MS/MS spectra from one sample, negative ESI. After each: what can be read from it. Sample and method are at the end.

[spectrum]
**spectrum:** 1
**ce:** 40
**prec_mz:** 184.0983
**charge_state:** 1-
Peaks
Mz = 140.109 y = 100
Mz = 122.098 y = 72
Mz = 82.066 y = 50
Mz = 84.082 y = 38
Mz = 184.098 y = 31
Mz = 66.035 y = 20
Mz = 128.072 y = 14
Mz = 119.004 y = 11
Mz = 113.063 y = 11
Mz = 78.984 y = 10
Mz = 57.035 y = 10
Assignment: Composition C9H14NO3-; not identified further. Confidence 1.00. It comes off at 232 s.
Peak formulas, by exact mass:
57.035: C3H5O-
66.035: C4H4N-
82.066: C5H8N-
84.082: C5H10N-
122.098: C8H12N-
128.072: C6H10NO2-
140.109: C8H14NO-
184.098: C9H14NO3- precursor

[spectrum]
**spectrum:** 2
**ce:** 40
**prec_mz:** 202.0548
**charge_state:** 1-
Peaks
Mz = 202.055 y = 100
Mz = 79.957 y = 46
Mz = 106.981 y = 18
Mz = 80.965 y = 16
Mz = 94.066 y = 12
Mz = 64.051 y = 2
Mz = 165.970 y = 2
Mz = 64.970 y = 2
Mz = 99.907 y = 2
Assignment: Composition C8H12NO3S-; not identified further. Confidence 0.96. It comes off at 272 s.
Peak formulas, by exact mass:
80.965: HO3S-
94.066: C6H8N-
106.981: C2H3O3S-
202.055: C8H12NO3S- precursor

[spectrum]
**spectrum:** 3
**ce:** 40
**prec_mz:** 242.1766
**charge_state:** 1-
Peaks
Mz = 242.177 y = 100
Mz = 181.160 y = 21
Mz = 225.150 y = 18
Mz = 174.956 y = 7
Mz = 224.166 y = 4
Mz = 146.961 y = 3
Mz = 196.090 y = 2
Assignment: C13H24NO3-; most likely C13H25NO3 as [M-H]-. No structure assigned. Class: Fatty Acyls. Confidence 0.92. It comes off at 401 s.
Ranked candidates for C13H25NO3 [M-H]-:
19% 13-amino-13-oxotridecanoic acid, NC(=O)CCCCCCCCCCCC(=O)O (in silico)
81% other
Peak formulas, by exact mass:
181.160: C12H21O-
224.166: C13H22NO2-
225.150: C13H21O3-
242.177: C13H24NO3- precursor

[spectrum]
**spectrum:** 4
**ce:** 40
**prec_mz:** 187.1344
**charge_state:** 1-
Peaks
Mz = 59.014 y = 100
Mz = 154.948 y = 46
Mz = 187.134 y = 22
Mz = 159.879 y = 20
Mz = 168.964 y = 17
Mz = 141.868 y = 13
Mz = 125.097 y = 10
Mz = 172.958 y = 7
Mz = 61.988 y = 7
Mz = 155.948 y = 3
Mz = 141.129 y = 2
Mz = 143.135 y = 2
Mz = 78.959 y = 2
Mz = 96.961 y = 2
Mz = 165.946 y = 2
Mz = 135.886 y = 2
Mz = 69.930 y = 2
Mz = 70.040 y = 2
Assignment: Composition C10H19O3-; not identified further. Confidence 0.97. It comes off at 426 s.
Peak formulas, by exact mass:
59.014: C2H3O2-
125.097: C8H13O-
187.134: C10H19O3- precursor

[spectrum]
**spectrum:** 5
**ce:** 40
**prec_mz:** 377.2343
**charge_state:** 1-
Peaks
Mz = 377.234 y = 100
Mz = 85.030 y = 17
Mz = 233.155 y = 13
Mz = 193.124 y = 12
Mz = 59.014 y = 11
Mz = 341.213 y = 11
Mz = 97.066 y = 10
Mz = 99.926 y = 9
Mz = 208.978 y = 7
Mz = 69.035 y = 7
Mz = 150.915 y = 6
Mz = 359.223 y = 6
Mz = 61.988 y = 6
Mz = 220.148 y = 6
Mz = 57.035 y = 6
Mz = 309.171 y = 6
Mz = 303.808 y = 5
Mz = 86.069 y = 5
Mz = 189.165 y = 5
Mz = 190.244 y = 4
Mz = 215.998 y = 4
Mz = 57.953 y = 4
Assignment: Composition C22H33O5-; not identified further. Confidence 0.98. It comes off at 456 s.
Peak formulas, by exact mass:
57.035: C3H5O-
59.014: C2H3O2-
69.035: C4H5O-
85.030: C4H5O2-
97.066: C6H9O-
189.165: C14H21-
193.124: C12H17O2-
220.148: C14H20O2-•
233.155: C15H21O2-
309.171: C17H25O5-
341.213: C22H29O3-
359.223: C22H31O4-
377.234: C22H33O5- precursor

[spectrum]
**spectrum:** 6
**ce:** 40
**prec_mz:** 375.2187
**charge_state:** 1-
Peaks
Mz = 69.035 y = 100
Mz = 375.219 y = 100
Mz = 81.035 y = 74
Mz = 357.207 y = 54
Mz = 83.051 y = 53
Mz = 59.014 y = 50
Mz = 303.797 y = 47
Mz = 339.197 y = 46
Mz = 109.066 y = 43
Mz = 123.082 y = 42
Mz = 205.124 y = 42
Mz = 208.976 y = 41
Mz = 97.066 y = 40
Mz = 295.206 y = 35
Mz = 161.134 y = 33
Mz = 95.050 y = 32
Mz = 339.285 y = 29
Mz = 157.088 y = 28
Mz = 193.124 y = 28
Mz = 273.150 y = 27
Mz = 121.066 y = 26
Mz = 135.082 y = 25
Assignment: C22H31O5-; most likely C22H32O5 as [M-H]-. No structure assigned. Confidence 0.98. It comes off at 456 s.
Ranked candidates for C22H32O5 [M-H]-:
7% 13-epi-13-D4t-NeuroP, CCC1C(=O)CC(O)C1C=CC(O)CC=CCC=CCC=CCCC(=O)O
4% CCC(O)C=CC1C(=O)CC(O)C1CC=CCC=CCC=CCCC(=O)O
4% CCC(O)C=CC(C=O)C(CC=CCC=CCC=CCCC(=O)O)C(C)=O
85% other
Peak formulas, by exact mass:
59.014: C2H3O2-
69.035: C4H5O-
81.035: C5H5O-
83.051: C5H7O-
95.050: C6H7O-
97.066: C6H9O-
109.066: C7H9O-
121.066: C8H9O-
123.082: C8H11O-
135.082: C9H11O-
157.088: C8H13O3-
161.134: C12H17-
193.124: C12H17O2-
205.124: C13H17O2-
273.150: C17H21O3-
339.197: C22H27O3-
357.207: C22H29O4-
375.219: C22H31O5- precursor

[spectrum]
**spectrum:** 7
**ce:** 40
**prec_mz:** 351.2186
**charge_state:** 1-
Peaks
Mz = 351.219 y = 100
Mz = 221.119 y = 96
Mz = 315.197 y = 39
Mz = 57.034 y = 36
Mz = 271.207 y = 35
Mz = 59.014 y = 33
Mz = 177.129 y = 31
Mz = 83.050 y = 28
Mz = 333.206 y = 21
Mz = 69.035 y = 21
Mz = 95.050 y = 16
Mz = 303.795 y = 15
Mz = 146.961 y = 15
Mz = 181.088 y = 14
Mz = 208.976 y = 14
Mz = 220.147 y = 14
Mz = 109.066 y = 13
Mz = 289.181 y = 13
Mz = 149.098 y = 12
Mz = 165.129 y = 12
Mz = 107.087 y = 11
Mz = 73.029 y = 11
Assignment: C20H31O5-; most likely C20H32O5 as [M-H]-. No structure assigned. Confidence 0.99. It comes off at 459 s.
Ranked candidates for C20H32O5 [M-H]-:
8% 8-epi-8-F3t-IsoP, CCC=CCC1C(O)CC(O)C1C=CC(O)CC=CCCCC(=O)O
6% 11-acetyl-12-formyl-8-hydroxyheptadeca-5,9-dienoic acid, CCCCCC(C=O)C(C=CC(O)CC=CCCCC(=O)O)C(C)=O
6% Thromboxane A2, CCCCCC(O)C=CC1OC2CC(O2)C1CC=CCCCC(=O)O
4% PGF3alpha (LMFA03010138), CCC=CCC(O)C=CC1C(O)CC(O)C1CC=CCCCC(=O)O
76% other
Peak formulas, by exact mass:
57.034: C3H5O-
59.014: C2H3O2-
69.035: C4H5O-
73.029: C3H5O2-
83.050: C5H7O-
95.050: C6H7O-
107.087: C8H11-
109.066: C7H9O-
149.098: C10H13O-
165.129: C11H17O-
177.129: C12H17O-
181.088: C10H13O3-
220.147: C14H20O2-•
221.119: C13H17O3-
271.207: C19H27O-
289.181: C18H25O3-
315.197: C20H27O3-
351.219: C20H31O5- precursor

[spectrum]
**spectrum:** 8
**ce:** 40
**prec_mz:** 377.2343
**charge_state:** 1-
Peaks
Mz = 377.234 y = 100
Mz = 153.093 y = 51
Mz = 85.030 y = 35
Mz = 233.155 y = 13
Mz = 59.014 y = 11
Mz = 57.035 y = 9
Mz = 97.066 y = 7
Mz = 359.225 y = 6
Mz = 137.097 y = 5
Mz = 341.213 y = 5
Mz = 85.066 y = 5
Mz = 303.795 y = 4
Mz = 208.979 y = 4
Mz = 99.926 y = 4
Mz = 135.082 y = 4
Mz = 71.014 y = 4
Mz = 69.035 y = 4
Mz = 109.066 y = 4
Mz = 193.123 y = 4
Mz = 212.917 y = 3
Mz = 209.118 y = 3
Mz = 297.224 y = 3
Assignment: C22H33O5-; most likely C22H34O5 as [M-H]-. No structure assigned. Confidence 0.95. It comes off at 459 s.
Peak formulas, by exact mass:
57.035: C3H5O-
59.014: C2H3O2-
69.035: C4H5O-
71.014: C3H3O2-
85.030: C4H5O2-
85.066: C5H9O-
97.066: C6H9O-
109.066: C7H9O-
135.082: C9H11O-
137.097: C9H13O-
153.093: C9H13O2-
193.123: C12H17O2-
209.118: C12H17O3-
233.155: C15H21O2-
297.224: C21H29O-
341.213: C22H29O3-
359.225: C22H31O4-
377.234: C22H33O5- precursor

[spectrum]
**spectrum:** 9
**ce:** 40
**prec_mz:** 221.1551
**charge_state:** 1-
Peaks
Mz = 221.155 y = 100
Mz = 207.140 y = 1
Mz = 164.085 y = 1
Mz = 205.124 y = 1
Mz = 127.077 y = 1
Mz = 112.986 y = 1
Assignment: Tentative composition C14H21O2-. Class: Benzene and substituted derivatives. Confidence 0.80. It comes off at 460 s.
Peak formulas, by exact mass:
127.077: C7H11O2-
164.085: C10H12O2-•
205.124: C13H17O2-
207.140: C13H19O2-
221.155: C14H21O2- precursor

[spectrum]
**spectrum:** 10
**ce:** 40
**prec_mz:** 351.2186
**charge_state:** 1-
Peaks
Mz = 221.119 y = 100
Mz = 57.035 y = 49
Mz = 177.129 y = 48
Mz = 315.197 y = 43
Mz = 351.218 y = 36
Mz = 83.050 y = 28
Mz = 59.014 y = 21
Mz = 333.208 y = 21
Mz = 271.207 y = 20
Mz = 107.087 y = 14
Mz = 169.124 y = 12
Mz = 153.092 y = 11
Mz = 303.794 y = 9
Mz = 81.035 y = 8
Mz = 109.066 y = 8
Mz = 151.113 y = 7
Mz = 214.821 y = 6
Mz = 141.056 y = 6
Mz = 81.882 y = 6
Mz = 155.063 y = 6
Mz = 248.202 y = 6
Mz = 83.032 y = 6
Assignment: C20H31O5-; most likely C20H32O5 as [M-H]-. No structure assigned. Class: Fatty Acyls. Confidence 1.00. It comes off at 462 s.
Peak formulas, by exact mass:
57.035: C3H5O-
59.014: C2H3O2-
81.035: C5H5O-
83.050: C5H7O-
107.087: C8H11-
109.066: C7H9O-
141.056: C7H9O3-
151.113: C10H15O-
153.092: C9H13O2-
169.124: C10H17O2-
177.129: C12H17O-
221.119: C13H17O3-
271.207: C19H27O-
315.197: C20H27O3-
333.208: C20H29O4-
351.218: C20H31O5- precursor

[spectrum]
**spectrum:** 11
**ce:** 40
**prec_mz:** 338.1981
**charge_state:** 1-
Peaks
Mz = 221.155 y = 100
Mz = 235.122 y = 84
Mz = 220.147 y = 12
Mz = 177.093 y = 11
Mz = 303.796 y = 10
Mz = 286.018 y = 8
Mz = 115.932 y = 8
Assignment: Formula C18H29NO5 ([M-H]-), rings plus double bonds: 5. No structure assigned. It comes off at 466 s.
Peak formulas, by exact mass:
177.093: C11H13O2-
220.147: C14H20O2-•
221.155: C14H21O2-
235.122: C13H17NO3-•

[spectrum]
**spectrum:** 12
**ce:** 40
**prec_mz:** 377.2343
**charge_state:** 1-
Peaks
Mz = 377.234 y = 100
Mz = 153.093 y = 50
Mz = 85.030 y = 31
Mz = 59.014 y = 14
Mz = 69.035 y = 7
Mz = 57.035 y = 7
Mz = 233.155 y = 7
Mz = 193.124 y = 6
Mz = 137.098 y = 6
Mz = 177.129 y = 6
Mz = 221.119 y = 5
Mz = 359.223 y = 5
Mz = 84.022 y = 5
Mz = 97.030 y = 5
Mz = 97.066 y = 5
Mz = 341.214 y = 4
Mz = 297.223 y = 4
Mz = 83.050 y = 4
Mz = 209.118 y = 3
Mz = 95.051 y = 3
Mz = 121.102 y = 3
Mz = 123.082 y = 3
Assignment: C22H33O5-; most likely C22H34O5 as [M-H]-. No structure assigned. Confidence 0.96. It comes off at 466 s.
Peak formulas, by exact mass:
57.035: C3H5O-
59.014: C2H3O2-
69.035: C4H5O-
83.050: C5H7O-
85.030: C4H5O2-
95.051: C6H7O-
97.030: C5H5O2-
97.066: C6H9O-
121.102: C9H13-
123.082: C8H11O-
137.098: C9H13O-
153.093: C9H13O2-
177.129: C12H17O-
193.124: C12H17O2-
209.118: C12H17O3-
221.119: C13H17O3-
233.155: C15H21O2-
297.223: C21H29O-
341.214: C22H29O3-
377.234: C22H33O5- precursor

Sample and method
Source: Homo sapiens
Instrument: Thermo Q Exactive HF-X Orbitrap
Sample metadata: method: reversed phase C18, negative mode; treatment: untreated control; material: monocytes (cultured cells); sample source: Cultured cells; chromatography: Reversed phase; ACQUITY UPLC BEH C18 (100 x 2.1mm,1.7um)
Data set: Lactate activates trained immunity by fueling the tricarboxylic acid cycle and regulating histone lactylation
